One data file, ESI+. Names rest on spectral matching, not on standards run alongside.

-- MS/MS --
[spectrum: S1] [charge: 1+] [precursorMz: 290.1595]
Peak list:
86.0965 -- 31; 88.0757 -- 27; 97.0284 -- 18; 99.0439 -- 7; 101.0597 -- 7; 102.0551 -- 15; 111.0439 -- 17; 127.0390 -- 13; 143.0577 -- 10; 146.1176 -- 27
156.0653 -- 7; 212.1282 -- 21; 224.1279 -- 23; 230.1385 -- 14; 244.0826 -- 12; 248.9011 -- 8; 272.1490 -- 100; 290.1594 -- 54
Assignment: Tentative composition C13H24NO6+. (p = 0.65). Retention 246 s.

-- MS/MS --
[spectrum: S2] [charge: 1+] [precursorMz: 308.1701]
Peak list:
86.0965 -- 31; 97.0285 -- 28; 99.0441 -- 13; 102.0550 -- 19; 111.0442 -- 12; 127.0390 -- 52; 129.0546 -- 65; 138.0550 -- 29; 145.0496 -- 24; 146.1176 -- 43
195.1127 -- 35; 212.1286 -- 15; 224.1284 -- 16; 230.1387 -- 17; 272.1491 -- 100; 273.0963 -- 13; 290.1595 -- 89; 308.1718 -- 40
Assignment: C13H26NO7+; most likely C13H25NO7 as [M+H]+. No structure assigned. (p = 0.85). Retention 234 s.

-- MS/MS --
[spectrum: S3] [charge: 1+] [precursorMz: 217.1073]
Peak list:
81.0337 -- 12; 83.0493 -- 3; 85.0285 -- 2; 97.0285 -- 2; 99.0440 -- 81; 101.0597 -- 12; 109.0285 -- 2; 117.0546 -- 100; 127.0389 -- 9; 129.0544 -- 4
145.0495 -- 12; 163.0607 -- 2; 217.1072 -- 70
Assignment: Ion formula C10H17O5+; adduct and structure open. (p = 0.98). Retention 231 s.

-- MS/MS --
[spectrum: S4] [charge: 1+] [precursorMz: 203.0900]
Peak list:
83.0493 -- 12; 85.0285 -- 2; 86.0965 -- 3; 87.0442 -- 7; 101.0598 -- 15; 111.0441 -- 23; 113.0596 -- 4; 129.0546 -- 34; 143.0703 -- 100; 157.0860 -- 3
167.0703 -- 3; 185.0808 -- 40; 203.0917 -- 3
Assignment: Ion formula C9H15O5+; adduct and structure open. (p = 1.00). Retention 244 s.

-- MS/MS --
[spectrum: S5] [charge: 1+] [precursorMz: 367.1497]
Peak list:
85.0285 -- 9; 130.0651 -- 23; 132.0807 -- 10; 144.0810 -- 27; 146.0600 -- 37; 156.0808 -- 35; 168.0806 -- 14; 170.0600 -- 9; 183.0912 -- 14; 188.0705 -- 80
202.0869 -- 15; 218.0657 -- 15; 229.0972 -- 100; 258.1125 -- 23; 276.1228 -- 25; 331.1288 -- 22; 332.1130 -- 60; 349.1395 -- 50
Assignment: Level 3: C17H22N2O7 | [M+H]+ | 1-beta-D-Glucopyranosyl-L-tryptophan or isomer | NC(Cc1cn(C2OC(CO)C(O)C(O)C2O)c2ccccc12)C(=O)O. Retention 242 s.

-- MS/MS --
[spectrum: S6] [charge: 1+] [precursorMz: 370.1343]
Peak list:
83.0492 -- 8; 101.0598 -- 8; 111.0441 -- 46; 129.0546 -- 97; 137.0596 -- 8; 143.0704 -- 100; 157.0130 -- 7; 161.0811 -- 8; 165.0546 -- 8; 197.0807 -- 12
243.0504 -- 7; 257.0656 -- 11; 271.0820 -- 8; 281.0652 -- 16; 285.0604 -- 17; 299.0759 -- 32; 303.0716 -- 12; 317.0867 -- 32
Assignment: C13H24NO11+; most likely C13H20O11 as [M+NH4]+. No structure assigned. (p = 0.99). Retention 242 s.

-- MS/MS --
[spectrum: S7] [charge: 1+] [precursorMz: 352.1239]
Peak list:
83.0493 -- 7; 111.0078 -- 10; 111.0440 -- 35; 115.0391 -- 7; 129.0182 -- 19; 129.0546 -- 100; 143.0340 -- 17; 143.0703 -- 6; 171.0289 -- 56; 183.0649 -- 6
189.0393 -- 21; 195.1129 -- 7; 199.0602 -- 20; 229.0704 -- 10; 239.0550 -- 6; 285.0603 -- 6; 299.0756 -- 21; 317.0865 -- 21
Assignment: Ion formula C13H22NO10+; adduct and structure open. (p = 0.99). Retention 249 s.

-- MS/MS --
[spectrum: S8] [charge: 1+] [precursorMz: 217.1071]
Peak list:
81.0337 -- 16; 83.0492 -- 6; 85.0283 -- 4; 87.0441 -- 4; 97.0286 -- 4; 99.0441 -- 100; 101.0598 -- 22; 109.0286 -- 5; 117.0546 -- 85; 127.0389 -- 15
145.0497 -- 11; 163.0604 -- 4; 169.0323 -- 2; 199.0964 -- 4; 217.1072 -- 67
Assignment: Ion formula C10H17O5+; adduct and structure open. (p = 0.98). Retention 243 s.

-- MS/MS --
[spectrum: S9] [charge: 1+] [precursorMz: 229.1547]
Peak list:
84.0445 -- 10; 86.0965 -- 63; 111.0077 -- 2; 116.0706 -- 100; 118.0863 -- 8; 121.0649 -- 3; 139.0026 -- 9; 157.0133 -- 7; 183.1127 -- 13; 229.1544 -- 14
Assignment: C11H21N2O3+; most likely C11H20N2O3 as [M+H]+. No structure assigned. (p = 0.96). Retention 233 s.
Chance of each structure for C11H20N2O3 [M+H]+: H-Ile-Pro-OH, CCC(C)C(N)C(=O)N1CCCC1C(=O)O: 0.18; Leucylproline, CC(C)CC(N)C(=O)N1CCCC1C(=O)O: 0.14; other: 0.68

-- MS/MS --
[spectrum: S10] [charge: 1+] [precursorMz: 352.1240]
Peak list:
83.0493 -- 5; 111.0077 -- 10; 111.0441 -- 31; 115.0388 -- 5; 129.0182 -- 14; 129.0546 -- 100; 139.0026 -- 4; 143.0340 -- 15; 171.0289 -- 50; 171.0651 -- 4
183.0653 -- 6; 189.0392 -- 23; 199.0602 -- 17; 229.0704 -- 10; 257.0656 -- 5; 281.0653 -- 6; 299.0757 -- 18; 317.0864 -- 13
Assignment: Ion formula C13H22NO10+; adduct and structure open. (p = 0.99). Retention 230 s.

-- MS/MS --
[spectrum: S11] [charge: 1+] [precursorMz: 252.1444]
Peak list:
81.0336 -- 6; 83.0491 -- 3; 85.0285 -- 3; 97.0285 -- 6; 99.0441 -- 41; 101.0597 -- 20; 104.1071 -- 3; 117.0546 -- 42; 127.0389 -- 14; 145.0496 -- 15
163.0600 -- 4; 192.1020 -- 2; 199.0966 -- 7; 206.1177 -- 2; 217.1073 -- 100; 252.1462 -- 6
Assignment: C10H22NO6+; most likely C10H18O6 as [M+NH4]+. No structure assigned. (p = 0.97). Retention 242 s.

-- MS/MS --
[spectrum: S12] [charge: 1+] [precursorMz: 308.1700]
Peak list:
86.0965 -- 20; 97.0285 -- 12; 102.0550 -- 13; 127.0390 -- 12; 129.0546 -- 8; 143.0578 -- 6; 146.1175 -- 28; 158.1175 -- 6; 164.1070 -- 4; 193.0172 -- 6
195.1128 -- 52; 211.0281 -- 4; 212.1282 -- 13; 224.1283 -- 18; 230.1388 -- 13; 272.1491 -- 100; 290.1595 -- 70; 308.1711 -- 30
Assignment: C13H26NO7+; most likely C13H25NO7 as [M+H]+. No structure assigned. Class: Carboxylic acids and derivatives. (p = 0.92). Retention 246 s.

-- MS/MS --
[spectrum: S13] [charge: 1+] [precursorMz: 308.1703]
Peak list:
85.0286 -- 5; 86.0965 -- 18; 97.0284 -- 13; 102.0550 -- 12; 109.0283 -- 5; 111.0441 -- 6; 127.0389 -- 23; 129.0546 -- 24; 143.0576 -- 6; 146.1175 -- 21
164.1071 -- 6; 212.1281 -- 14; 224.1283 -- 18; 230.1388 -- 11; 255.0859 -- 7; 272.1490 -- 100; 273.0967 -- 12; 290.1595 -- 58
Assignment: C13H26NO7+; most likely C13H25NO7 as [M+H]+. No structure assigned. (p = 0.92). Retention 252 s.

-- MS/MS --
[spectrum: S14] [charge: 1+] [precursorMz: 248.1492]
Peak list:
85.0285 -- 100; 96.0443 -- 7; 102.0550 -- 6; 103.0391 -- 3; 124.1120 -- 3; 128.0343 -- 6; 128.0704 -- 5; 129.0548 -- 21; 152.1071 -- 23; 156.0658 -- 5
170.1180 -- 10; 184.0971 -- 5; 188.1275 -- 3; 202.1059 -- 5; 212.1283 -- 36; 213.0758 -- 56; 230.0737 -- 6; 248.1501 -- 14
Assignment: C11H22NO5+; most likely C11H21NO5 as [M+H]+. No structure assigned. (p = 0.95). Retention 245 s.

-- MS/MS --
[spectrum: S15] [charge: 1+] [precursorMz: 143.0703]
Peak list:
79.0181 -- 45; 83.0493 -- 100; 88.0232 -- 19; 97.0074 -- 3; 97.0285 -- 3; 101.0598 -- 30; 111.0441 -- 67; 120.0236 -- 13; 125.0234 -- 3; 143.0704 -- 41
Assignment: Ion formula C7H11O3+; adduct and structure open. (p = 1.00). Retention 232 s.
Chance of each structure for C7H10O3 [M+H]+: 4,4-dimethoxycyclopent-2-en-1-one, COC1(OC)C=CC(=O)C1: 0.16; 3,4-dimethoxycyclopent-2-en-1-one, COC1=CC(=O)CC1OC: 0.11; 3,5-dimethoxycyclopent-2-en-1-one, COC1=CC(=O)C(OC)C1: 0.03; other: 0.70

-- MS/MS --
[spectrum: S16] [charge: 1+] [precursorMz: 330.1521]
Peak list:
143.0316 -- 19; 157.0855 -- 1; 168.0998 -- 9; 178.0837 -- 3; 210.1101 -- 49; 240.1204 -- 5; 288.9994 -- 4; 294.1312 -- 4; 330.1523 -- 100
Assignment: C13H25NNaO7+; most likely C13H25NO7 as [M+Na]+. No structure assigned. (p = 0.98). Retention 245 s.

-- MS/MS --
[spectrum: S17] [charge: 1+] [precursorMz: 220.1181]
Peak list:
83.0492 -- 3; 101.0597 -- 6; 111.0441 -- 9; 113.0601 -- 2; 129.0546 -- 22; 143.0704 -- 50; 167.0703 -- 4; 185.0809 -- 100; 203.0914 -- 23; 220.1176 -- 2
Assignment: Ion formula C9H18NO5+; adduct and structure open. (p = 1.00). Retention 243 s.

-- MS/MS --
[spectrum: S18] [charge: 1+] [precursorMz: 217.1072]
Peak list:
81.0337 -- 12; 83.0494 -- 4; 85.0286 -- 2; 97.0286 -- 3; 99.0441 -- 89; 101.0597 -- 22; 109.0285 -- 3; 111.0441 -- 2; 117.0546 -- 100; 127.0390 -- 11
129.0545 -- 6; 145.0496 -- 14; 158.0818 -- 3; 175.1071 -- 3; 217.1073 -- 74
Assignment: Ion formula C10H17O5+; adduct and structure open. (p = 0.98). Retention 237 s.

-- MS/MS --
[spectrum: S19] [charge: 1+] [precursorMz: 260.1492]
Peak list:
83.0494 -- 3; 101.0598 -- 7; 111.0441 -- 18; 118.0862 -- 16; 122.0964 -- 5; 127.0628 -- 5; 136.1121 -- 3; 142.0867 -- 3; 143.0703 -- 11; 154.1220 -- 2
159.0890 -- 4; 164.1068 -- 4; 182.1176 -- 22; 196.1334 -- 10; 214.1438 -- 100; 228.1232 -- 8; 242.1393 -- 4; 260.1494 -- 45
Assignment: C12H22NO5+; most likely C12H21NO5 as [M+H]+. No structure assigned. (p = 0.99). Retention 231 s.
Chance of each structure for C12H21NO5 [M+H]+: 2-[(6-methoxy-6-oxohexanoyl)amino]-3-methylbutanoic acid, COC(=O)CCCCC(=O)NC(C(=O)O)C(C)C: 0.20; other: 0.80

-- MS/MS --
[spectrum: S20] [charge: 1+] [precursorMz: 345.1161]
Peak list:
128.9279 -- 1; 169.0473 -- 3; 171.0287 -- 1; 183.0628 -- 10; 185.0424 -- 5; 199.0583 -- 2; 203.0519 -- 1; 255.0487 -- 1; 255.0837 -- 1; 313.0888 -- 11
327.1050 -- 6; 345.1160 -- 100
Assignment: C13H22NaO9+; most likely C13H22O9 as [M+Na]+. No structure assigned. (p = 0.94). Retention 235 s.

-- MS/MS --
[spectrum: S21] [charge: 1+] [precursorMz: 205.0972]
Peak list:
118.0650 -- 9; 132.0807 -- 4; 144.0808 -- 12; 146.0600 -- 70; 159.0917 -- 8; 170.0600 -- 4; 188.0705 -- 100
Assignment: Putatively Tryptophan (C11H12N2O2, [M+H]+): NC(Cc1c[nH]c2ccccc12)C(=O)O The isomer O=C(O)CNCc1c[nH]c2ccccc12 fits about as well. Class: Organoheterocyclic compounds > Indoles and derivatives. Retention 238 s.

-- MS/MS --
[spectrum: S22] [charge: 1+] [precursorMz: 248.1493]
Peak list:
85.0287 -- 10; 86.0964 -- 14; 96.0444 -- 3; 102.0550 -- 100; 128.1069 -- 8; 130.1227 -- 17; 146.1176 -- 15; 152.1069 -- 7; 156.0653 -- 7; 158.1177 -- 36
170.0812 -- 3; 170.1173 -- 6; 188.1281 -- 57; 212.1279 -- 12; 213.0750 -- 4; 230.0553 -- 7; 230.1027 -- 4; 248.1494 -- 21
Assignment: C11H22NO5+; most likely C11H21NO5 as [M+H]+. No structure assigned. Class: Carboxylic acids and derivatives. (p = 0.84). Retention 233 s.

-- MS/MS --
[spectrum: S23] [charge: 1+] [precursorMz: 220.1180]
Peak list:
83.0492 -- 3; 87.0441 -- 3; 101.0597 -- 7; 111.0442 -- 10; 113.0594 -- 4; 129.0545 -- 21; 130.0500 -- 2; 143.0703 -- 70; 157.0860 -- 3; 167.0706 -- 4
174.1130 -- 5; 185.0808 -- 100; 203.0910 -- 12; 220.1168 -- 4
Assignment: C9H18NO5+; most likely C9H14O5 as [M+NH4]+. No structure assigned. (p = 0.99). Retention 237 s.

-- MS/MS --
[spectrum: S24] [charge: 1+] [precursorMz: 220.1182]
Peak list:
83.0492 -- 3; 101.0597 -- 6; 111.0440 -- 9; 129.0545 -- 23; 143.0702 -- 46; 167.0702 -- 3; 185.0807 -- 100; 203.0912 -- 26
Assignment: Ion formula C9H18NO5+; adduct and structure open. (p = 1.00). Retention 248 s.

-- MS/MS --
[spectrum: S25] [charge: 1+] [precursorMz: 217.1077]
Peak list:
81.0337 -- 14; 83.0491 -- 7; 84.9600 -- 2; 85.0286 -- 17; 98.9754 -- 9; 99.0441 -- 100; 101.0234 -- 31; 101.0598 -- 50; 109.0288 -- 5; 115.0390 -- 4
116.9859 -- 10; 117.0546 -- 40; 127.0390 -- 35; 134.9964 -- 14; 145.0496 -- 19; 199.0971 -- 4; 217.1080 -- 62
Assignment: Ion formula C10H17O5+; adduct and structure open. (p = 0.98). Retention 249 s.

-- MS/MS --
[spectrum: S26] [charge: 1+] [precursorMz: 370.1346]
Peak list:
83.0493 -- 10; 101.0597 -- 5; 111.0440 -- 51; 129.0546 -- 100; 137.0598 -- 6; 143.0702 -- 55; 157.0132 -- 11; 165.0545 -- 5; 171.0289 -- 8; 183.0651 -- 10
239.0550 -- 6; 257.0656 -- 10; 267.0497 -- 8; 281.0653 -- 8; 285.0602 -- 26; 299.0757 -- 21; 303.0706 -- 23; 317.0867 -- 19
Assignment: C13H24NO11+; most likely C13H20O11 as [M+NH4]+. No structure assigned. (p = 0.99). Retention 248 s.

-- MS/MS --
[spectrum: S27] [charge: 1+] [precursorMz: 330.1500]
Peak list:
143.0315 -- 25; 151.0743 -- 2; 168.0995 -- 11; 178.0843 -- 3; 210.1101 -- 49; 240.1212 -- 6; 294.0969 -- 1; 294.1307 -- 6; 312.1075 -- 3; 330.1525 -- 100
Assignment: C13H25NNaO7+; most likely C13H25NO7 as [M+Na]+. No structure assigned. (p = 0.98). Retention 251 s.

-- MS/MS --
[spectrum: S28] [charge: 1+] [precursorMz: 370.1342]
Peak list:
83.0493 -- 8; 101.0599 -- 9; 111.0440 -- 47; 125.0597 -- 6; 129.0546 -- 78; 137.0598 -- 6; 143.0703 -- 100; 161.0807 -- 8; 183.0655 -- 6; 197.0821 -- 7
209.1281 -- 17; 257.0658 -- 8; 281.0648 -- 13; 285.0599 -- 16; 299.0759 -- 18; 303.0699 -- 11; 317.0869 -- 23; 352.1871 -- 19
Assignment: C13H24NO11+; most likely C13H20O11 as [M+NH4]+. No structure assigned. (p = 0.98). Retention 236 s.

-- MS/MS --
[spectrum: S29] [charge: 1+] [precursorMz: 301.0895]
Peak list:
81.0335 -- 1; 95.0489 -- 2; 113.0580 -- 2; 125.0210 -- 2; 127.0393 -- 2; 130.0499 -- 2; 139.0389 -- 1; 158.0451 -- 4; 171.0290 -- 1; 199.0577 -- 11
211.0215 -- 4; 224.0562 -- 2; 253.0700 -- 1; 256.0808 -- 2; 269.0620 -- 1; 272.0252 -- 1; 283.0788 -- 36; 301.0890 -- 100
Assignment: C11H18NaO8+; most likely C11H18O8 as [M+Na]+. No structure assigned. (p = 0.95). Retention 230 s.

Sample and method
Organism or sample type: Serratia plymuthica
MS platform: Q-Exactive
Preparation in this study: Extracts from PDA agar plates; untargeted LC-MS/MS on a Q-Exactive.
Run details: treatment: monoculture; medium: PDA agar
Title: Fusarium - Serratia Interaction
Keywords: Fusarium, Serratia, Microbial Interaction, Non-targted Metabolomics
